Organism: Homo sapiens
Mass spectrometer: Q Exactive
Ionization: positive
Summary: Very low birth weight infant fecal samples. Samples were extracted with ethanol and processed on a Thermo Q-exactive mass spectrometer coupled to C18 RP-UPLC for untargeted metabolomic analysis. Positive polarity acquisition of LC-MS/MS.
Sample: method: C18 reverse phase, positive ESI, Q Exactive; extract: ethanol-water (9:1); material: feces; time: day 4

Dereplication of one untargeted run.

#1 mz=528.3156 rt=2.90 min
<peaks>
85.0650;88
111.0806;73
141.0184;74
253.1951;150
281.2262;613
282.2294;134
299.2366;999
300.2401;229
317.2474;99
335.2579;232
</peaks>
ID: C27H46NO9+; most likely C27H42O9 as [M+NH4]+. No structure assigned. Class: Steroids and steroid derivatives. Estimated probability 0.95.
Peak formulas, by exact mass: 85.0650 C5H9O+; 111.0806 C7H11O+; 141.0184 C6H5O4+; 253.1951 C19H25+; 281.2262 C21H29+; 299.2366 C21H31O+; 317.2474 C21H33O2+; 335.2579 C21H35O3+

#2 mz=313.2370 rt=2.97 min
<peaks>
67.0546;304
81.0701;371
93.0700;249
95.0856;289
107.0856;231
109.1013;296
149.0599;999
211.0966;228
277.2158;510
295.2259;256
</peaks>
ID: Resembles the [M+H]+ spectrum of FA 18:1;O2 (m/z 315.2530); the precursor differs by -H2. Ion C18H33O4+, neutral C18H32O4. The link is tentative.
Peak formulas, by exact mass: 67.0546 C5H7+; 81.0701 C6H9+; 93.0700 C7H9+; 95.0856 C7H11+; 107.0856 C8H11+; 109.1013 C8H13+; 149.0599 C9H9O2+; 277.2158 C18H29O2+ (loss of 2 H2O)

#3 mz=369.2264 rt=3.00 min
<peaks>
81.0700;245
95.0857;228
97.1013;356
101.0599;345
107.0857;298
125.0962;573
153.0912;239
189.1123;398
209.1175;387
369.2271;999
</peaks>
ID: Composition C20H33O6+; not identified further. Another ion of the same compound would help confirm this. Estimated probability 0.94.
Peak formulas, by exact mass: 81.0700 C6H9+; 95.0857 C7H11+; 97.1013 C7H13+; 101.0599 C5H9O2+; 107.0857 C8H11+; 125.0962 C8H13O+; 153.0912 C9H13O2+; 189.1123 C9H17O4+; 209.1175 C12H17O3+; 369.2271 C20H33O6+ precursor

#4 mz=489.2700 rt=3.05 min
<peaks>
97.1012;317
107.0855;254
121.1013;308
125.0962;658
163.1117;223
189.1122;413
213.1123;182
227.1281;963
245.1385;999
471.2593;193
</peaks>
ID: Composition C24H41O10+; not identified further. Estimated probability 0.98.
Peak formulas, by exact mass: 97.1012 C7H13+; 107.0855 C8H11+; 121.1013 C9H13+; 125.0962 C8H13O+; 163.1117 C11H15O+; 189.1122 C9H17O4+; 213.1123 C11H17O4+; 227.1281 C12H19O4+; 245.1385 C12H21O5+; 471.2593 C24H39O9+ (loss of H2O)

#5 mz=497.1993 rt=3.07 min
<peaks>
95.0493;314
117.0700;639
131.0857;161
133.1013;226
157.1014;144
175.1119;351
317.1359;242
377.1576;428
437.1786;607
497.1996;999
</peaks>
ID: C22H34NaO11+; most likely C22H34O11 as [M+Na]+. No structure assigned. Estimated probability 0.95.
Peak formulas, by exact mass: 95.0493 C6H7O+; 117.0700 C9H9+; 131.0857 C10H11+; 133.1013 C10H13+; 157.1014 C12H13+; 175.1119 C12H15O+; 317.1359 C16H22NaO5+; 437.1786 C20H30NaO9+ (loss of C2H4O2); 497.1996 C22H34NaO11+ precursor

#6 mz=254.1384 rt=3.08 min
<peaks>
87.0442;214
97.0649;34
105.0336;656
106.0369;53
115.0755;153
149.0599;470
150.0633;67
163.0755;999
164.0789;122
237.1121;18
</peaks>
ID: C13H20NO4+; most likely C13H16O4 as [M+NH4]+. No structure assigned. Estimated probability 0.97.
Peak formulas, by exact mass: 87.0442 C4H7O2+; 105.0336 C7H5O+; 115.0755 C6H11O2+; 149.0599 C9H9O2+; 163.0755 C10H11O2+ (loss of C3H9NO2)

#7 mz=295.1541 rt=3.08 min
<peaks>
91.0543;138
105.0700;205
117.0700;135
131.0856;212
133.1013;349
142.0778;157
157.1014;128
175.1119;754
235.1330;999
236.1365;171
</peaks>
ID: C16H23O5+; most likely C16H22O5 as [M+H]+. No structure assigned. Estimated probability 0.98.
Peak formulas, by exact mass: 91.0543 C7H7+; 105.0700 C8H9+; 117.0700 C9H9+; 131.0856 C10H11+; 133.1013 C10H13+; 142.0778 C11H10+•; 157.1014 C12H13+; 175.1119 C12H15O+; 235.1330 C14H19O3+ (loss of C2H4O2)

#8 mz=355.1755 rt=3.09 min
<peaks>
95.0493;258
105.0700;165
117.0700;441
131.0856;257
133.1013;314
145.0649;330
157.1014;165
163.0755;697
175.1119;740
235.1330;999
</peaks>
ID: C18H27O7+; most likely C18H26O7 as [M+H]+. No structure assigned. Estimated probability 0.96.
Peak formulas, by exact mass: 95.0493 C6H7O+; 105.0700 C8H9+; 117.0700 C9H9+; 131.0856 C10H11+; 133.1013 C10H13+; 145.0649 C10H9O+; 157.1014 C12H13+; 163.0755 C10H11O2+; 175.1119 C12H15O+; 235.1330 C14H19O3+

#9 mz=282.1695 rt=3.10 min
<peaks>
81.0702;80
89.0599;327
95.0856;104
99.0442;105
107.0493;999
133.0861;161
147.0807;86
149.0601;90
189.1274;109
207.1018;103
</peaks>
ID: Composition C15H24NO4+; not identified further. Estimated probability 1.00.
Peak formulas, by exact mass: 81.0702 C6H9+; 95.0856 C7H11+; 99.0442 C5H7O2+; 107.0493 C7H7O+; 147.0807 C10H11O+; 149.0601 C9H9O2+; 189.1274 C13H17O+ (loss of C2H7NO3); 207.1018 C12H15O3+ (loss of C3H9NO)

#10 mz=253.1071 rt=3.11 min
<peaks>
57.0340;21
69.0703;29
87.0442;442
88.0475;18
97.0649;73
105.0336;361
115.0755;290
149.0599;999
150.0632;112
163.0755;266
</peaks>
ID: C13H17O5+; most likely C13H16O5 as [M+H]+. No structure assigned. Estimated probability 0.97.
Peak formulas, by exact mass: 87.0442 C4H7O2+; 97.0649 C6H9O+; 105.0336 C7H5O+; 115.0755 C6H11O2+; 149.0599 C9H9O2+; 163.0755 C10H11O2+ (loss of C3H6O3)

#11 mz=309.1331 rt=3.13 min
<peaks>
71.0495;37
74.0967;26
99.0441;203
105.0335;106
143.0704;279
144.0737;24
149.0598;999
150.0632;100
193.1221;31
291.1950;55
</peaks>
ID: C16H21O6+; most likely C16H20O6 as [M+H]+. No structure assigned. Estimated probability 0.99.
Ranked candidates for C16H20O6 [M+H]+: CC(=O)CCC(=O)OCCOCCOC(=O)c1ccccc1 (in silico), p=0.21; other, p=0.79
Peak formulas, by exact mass: 99.0441 C5H7O2+; 105.0335 C7H5O+; 143.0704 C7H11O3+; 149.0598 C9H9O2+

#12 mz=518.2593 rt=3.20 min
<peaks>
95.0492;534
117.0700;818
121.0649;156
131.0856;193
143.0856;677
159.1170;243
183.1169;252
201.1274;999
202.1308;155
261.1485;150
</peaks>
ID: C24H40NO11+; most likely C24H36O11 as [M+NH4]+. No structure assigned. Estimated probability 0.96.
Peak formulas, by exact mass: 95.0492 C6H7O+; 117.0700 C9H9+; 121.0649 C8H9O+; 131.0856 C10H11+; 143.0856 C11H11+; 159.1170 C12H15+; 183.1169 C14H15+; 201.1274 C14H17O+; 261.1485 C16H21O3+

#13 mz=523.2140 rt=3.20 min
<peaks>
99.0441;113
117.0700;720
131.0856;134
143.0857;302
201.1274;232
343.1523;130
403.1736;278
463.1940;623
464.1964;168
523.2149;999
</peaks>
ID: C24H36NaO11+; most likely C24H36O11 as [M+Na]+. No structure assigned. Estimated probability 0.96.
Peak formulas, by exact mass: 99.0441 C5H7O2+; 117.0700 C9H9+; 131.0856 C10H11+; 143.0857 C11H11+; 201.1274 C14H17O+; 343.1523 C18H24NaO5+; 463.1940 C22H32NaO9+ (loss of C2H4O2); 523.2149 C24H36NaO11+ precursor

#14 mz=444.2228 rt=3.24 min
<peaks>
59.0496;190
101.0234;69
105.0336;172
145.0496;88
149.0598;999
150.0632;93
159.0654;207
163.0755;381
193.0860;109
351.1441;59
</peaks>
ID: C21H34NO9+; most likely C21H30O9 as [M+NH4]+. No structure assigned. Estimated probability 0.98.
Peak formulas, by exact mass: 59.0496 C3H7O+; 101.0234 C4H5O3+; 105.0336 C7H5O+; 145.0496 C6H9O4+; 149.0598 C9H9O2+; 159.0654 C7H11O4+; 163.0755 C10H11O2+; 193.0860 C11H13O3+; 351.1441 C18H23O7+ (loss of C3H11NO2)

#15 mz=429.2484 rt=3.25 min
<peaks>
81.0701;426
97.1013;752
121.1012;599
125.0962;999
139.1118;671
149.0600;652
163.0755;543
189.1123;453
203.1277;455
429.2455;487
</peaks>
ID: Composition C22H37O8+; not identified further. Estimated probability 0.98.
Peak formulas, by exact mass: 81.0701 C6H9+; 97.1013 C7H13+; 121.1012 C9H13+; 125.0962 C8H13O+; 139.1118 C9H15O+; 149.0600 C9H9O2+; 163.0755 C10H11O2+; 189.1123 C9H17O4+; 203.1277 C10H19O4+; 429.2455 C22H37O8+ precursor

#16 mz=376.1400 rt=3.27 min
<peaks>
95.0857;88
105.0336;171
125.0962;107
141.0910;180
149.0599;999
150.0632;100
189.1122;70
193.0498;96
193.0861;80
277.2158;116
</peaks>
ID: C19H22NO7+; most likely C19H18O7 as [M+NH4]+. No structure assigned. Estimated probability 0.99.
Peak formulas, by exact mass: 95.0857 C7H11+; 105.0336 C7H5O+; 125.0962 C8H13O+; 141.0910 C8H13O2+; 149.0599 C9H9O2+; 189.1122 C9H17O4+; 193.0498 C10H9O4+; 193.0861 C11H13O3+

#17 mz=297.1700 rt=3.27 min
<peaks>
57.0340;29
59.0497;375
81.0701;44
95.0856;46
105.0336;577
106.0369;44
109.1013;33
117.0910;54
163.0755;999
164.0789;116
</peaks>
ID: C16H25O5+; most likely C16H24O5 as [M+H]+. No structure assigned. Estimated probability 0.94.
Ranked candidates for C16H24O5 [M+H]+: CC(CO)OCC(C)OCC(C)OC(=O)c1ccccc1, p=0.19; 2-[2-(2-hydroxypropoxy)propoxy]propyl benzoate, CC(O)COC(C)COC(C)COC(=O)c1ccccc1, p=0.05; other, p=0.76
Peak formulas, by exact mass: 59.0497 C3H7O+; 81.0701 C6H9+; 95.0856 C7H11+; 105.0336 C7H5O+; 117.0910 C6H13O2+; 163.0755 C10H11O2+

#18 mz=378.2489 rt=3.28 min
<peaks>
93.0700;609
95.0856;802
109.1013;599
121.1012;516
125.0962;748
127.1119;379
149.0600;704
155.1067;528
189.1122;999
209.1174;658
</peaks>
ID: Composition C18H36NO7+; not identified further. Another ion of the same compound would help confirm this. Estimated probability 0.95.
Peak formulas, by exact mass: 93.0700 C7H9+; 95.0856 C7H11+; 109.1013 C8H13+; 121.1012 C9H13+; 125.0962 C8H13O+; 127.1119 C8H15O+; 149.0600 C9H9O2+; 155.1067 C9H15O2+; 189.1122 C9H17O4+

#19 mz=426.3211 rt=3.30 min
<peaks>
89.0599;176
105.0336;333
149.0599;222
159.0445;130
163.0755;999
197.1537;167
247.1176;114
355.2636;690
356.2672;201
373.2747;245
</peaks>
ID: cholic acid, CC(CCC(=O)O)C1CCC2C3C(O)CC4CC(O)CCC4(C)C3CC(O)C12C or a close isomer (C24H40O5, [M+NH4]+). Class: Steroids and steroid derivatives. Estimated probability 0.93.
Ranked candidates for C24H40O5 [M+NH4]+: Muricholic acid, CC(CCC(=O)O)C1CCC2C3C(O)C(O)C4CC(O)CCC4(C)C3CCC12C, p=0.27; cholic acid, CC(CCC(=O)O)C1CCC2C3C(O)CC4CC(O)CCC4(C)C3CC(O)C12C, p=0.13; avicholic acid, CC(CCC(=O)O)C1C(O)CC2C3C(O)CC4CC(O)CCC4(C)C3CCC21C, p=0.08; 3alpha,12alpha,15alpha-Trihydroxy-5beta-cholan-24-oic Acid, CC(CCC(=O)O)C1CC(O)C2C3CCC4CC(O)CCC4(C)C3CC(O)C12C, p=0.08; 1,3,12-Trihydroxycholan-24-oic acid, CC(CCC(=O)O)C1CCC2C3CCC4CC(O)CC(O)C4(C)C3CC(O)C12C, p=0.07; other, p=0.37
Peak formulas, by exact mass: 105.0336 C7H5O+; 149.0599 C9H9O2+; 159.0445 C10H7O2+; 163.0755 C10H11O2+; 197.1537 C12H21O2+; 355.2636 C24H35O2+ (loss of H9NO3); 373.2747 C24H37O3+ (loss of 2 H2O + NH3)

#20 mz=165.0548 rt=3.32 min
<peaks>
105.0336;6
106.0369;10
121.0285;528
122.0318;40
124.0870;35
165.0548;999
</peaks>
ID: Composition C9H9O3+; not identified further. Estimated probability 1.00.
Peak formulas, by exact mass: 121.0285 C7H5O2+ (loss of C2H4O); 165.0548 C9H9O3+ precursor

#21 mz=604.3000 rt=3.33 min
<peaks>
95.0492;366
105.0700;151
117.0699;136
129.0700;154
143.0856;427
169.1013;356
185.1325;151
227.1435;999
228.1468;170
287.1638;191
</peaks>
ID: C28H46NO13+; most likely C28H42O13 as [M+NH4]+. No structure assigned. Estimated probability 0.99.
Peak formulas, by exact mass: 95.0492 C6H7O+; 105.0700 C8H9+; 117.0699 C9H9+; 129.0700 C10H9+; 143.0856 C11H11+; 169.1013 C13H13+; 185.1325 C14H17+; 227.1435 C16H19O+; 287.1638 C18H23O3+

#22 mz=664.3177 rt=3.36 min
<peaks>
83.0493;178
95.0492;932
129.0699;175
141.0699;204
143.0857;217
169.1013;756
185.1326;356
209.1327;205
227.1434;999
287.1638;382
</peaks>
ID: C30H50NO15+; most likely C30H46O15 as [M+NH4]+. No structure assigned. Estimated probability 0.92.
Peak formulas, by exact mass: 83.0493 C5H7O+; 95.0492 C6H7O+; 129.0699 C10H9+; 141.0699 C11H9+; 143.0857 C11H11+; 169.1013 C13H13+; 185.1326 C14H17+; 209.1327 C16H17+; 227.1434 C16H19O+; 287.1638 C18H23O3+

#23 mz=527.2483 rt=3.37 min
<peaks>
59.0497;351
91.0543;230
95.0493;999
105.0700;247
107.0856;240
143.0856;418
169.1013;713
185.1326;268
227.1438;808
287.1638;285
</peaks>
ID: Composition C26H39O11+; not identified further. Estimated probability 0.98.
Peak formulas, by exact mass: 59.0497 C3H7O+; 91.0543 C7H7+; 95.0493 C6H7O+; 105.0700 C8H9+; 107.0856 C8H11+; 143.0856 C11H11+; 169.1013 C13H13+; 185.1326 C14H17+; 227.1438 C16H19O+; 287.1638 C18H23O3+

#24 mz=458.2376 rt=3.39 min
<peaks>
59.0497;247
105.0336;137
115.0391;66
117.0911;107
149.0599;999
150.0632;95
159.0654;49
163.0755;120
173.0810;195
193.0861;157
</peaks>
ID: C22H36NO9+; most likely C22H32O9 as [M+NH4]+. No structure assigned. Estimated probability 0.96.
Peak formulas, by exact mass: 59.0497 C3H7O+; 105.0336 C7H5O+; 115.0391 C5H7O3+; 117.0911 C6H13O2+; 149.0599 C9H9O2+; 159.0654 C7H11O4+; 163.0755 C10H11O2+; 173.0810 C8H13O4+; 193.0861 C11H13O3+

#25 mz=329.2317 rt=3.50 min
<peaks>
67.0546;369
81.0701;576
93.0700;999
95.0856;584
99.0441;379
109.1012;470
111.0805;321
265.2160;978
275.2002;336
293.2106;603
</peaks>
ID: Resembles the [M+H]+ spectrum of Neodihydroprotolichesterinic acid (CC1C(=O)OC(CCCCCCCCCC(C)(C)C)C1C(=O)O, m/z 327.2530); the precursor differs by +O -CH2. That gives C18H32O5 ([M+H]+). The scaffold is a hypothesis.
Peak formulas, by exact mass: 67.0546 C5H7+; 81.0701 C6H9+; 93.0700 C7H9+; 95.0856 C7H11+; 109.1012 C8H13+; 111.0805 C7H11O+; 265.2160 C17H29O2+ (loss of CH2O2 + H2O); 275.2002 C18H27O2+ (loss of 3 H2O); 293.2106 C18H29O3+ (loss of 2 H2O)

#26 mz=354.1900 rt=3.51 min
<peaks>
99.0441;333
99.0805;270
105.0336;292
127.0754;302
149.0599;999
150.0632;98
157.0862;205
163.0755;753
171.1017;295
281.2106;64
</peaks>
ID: C18H28NO6+; most likely C18H24O6 as [M+NH4]+. No structure assigned. Class: Benzene and substituted derivatives. Estimated probability 0.92.
Peak formulas, by exact mass: 99.0441 C5H7O2+; 99.0805 C6H11O+; 105.0336 C7H5O+; 127.0754 C7H11O2+; 149.0599 C9H9O2+; 157.0862 C8H13O3+; 163.0755 C10H11O2+; 171.1017 C9H15O3+

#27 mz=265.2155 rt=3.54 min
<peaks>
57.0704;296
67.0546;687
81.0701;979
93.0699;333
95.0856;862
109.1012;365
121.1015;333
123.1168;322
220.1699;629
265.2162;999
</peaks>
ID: Composition C17H29O2+; not identified further. Estimated probability 1.00.
Peak formulas, by exact mass: 57.0704 C4H9+; 67.0546 C5H7+; 81.0701 C6H9+; 93.0699 C7H9+; 95.0856 C7H11+; 109.1012 C8H13+; 121.1015 C9H13+; 123.1168 C9H15+; 265.2162 C17H29O2+ precursor

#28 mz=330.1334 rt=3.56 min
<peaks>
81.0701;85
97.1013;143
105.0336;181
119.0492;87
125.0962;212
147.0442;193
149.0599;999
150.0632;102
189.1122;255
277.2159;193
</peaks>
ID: C18H20NO5+; most likely C18H16O5 as [M+NH4]+. No structure assigned. Estimated probability 0.90.
Peak formulas, by exact mass: 81.0701 C6H9+; 97.1013 C7H13+; 105.0336 C7H5O+; 119.0492 C8H7O+; 125.0962 C8H13O+; 147.0442 C9H7O2+; 149.0599 C9H9O2+

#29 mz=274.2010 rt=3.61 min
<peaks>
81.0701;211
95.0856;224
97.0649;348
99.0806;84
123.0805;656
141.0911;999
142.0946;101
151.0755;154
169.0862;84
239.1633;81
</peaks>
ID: C14H28NO4+; most likely C14H24O4 as [M+NH4]+. No structure assigned. Estimated probability 0.98.
Peak formulas, by exact mass: 81.0701 C6H9+; 95.0856 C7H11+; 97.0649 C6H9O+; 99.0806 C6H11O+; 123.0805 C8H11O+; 141.0911 C8H13O2+; 239.1633 C14H23O3+ (loss of H2O + NH3)

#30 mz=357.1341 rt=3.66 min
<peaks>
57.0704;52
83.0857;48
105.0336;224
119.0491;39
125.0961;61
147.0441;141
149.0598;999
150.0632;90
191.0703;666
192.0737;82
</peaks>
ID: C20H21O6+; most likely C20H20O6 as [M+H]+. No structure assigned. Estimated probability 0.93.
Peak formulas, by exact mass: 57.0704 C4H9+; 83.0857 C6H11+; 105.0336 C7H5O+; 125.0961 C8H13O+; 147.0441 C9H7O2+; 149.0598 C9H9O2+; 191.0703 C11H11O3+
